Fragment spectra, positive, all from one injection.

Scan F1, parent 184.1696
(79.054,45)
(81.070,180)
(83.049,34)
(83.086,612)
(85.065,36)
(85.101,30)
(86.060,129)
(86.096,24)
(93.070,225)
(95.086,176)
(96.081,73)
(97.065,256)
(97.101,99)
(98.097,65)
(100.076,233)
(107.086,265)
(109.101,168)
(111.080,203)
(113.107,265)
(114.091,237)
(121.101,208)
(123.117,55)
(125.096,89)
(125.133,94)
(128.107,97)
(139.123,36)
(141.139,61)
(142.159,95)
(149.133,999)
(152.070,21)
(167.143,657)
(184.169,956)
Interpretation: Composition C11H22NO+; not identified further. Confidence 1.00. Eluted at 8.1 min.
Structure candidates for C11H23NO2 [M+H-H2O]+, most likely first: 3-hydroxyundecanamide, CCCCCCCCC(O)CC(N)=O, p=0.05; none of these, p=0.95

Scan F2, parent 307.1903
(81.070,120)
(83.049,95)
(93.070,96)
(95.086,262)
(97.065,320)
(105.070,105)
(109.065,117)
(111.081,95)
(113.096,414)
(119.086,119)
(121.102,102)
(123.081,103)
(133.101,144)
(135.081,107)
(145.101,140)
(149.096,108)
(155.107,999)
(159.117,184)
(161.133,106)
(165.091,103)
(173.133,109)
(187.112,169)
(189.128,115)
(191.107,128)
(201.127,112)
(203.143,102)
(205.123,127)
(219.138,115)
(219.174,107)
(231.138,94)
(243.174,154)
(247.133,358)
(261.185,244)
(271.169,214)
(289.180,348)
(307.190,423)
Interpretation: Composition C18H27O4+; not identified further. Confidence 1.00. Eluted at 8.2 min.

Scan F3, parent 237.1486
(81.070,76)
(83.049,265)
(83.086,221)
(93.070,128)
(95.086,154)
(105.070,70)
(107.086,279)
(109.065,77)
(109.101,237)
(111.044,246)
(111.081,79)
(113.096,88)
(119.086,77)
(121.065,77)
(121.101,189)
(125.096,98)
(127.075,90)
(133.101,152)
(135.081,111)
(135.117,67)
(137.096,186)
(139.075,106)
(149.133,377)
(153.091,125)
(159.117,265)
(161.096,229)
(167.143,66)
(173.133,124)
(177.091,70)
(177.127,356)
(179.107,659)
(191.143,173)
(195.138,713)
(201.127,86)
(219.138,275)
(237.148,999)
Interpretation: C14H21O3+; most likely C14H20O3 as [M+H]+. No structure assigned. Confidence 0.78. Eluted at 8.2 min.

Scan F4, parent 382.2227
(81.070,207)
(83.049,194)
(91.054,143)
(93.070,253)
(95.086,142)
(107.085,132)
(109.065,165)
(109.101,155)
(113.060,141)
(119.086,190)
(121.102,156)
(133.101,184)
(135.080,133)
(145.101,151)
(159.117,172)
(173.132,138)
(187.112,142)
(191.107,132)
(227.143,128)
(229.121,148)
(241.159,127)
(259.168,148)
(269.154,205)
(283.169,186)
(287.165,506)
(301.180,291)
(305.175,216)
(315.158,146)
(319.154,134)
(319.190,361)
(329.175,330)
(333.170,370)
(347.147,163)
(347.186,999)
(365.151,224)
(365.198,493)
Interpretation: C20H32NO6+; most likely C20H28O6 as [M+NH4]+. No structure assigned. Confidence 0.96. Eluted at 8.2 min.

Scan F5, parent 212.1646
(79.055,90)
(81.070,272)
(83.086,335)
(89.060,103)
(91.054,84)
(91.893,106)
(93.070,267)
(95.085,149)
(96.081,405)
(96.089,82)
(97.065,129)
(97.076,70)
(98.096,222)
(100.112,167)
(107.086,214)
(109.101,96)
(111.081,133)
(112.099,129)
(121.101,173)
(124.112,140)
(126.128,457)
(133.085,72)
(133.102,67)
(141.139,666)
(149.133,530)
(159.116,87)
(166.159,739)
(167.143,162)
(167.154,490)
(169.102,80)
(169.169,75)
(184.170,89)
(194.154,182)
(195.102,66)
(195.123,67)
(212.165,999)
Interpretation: Composition C12H22NO2+; not identified further. Confidence 0.99. Eluted at 8.2 min.

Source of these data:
Source given for the study: Ocean Environmental Samples
MS platform: Q Exactive
Method: Q Exactive LC-MS
Study: 220420 PlumesBlooms EnvMetabOrbi
Accession: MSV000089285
